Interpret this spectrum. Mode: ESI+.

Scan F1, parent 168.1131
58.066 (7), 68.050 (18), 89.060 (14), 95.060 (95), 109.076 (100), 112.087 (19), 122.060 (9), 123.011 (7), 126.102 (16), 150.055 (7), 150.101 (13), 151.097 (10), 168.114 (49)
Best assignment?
C8H13N3O, [M+H]+: CCC(=O)NCCc1c[nH]cn1 or an isomer (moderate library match). RT 5.2 min.
Fragment ions: 168.114: C8H14N3O+ (precursor) | 126.102: C6H12N3+ (loss of C2H2O) | 112.087: C5H10N3+ (loss of C3H4O) | 109.076: C6H9N2+ (loss of C2H5NO) | 95.060: C5H7N2+ (loss of C3H7NO) | 68.050: C4H6N+ (loss of C4H8N2O)

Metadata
Source: Homo sapiens
Mass spectrometer: Q Exactive
Preparation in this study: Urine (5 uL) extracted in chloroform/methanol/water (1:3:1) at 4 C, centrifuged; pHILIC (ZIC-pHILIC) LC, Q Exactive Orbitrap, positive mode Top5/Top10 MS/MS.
Sample: material: urine; smoking: NonSmoker; clinical group: resistant hypertension patients; extract: chloroform/methanol/water (1:3:1); method: pHILIC, Q Exactive, positive mode MS/MS
Project: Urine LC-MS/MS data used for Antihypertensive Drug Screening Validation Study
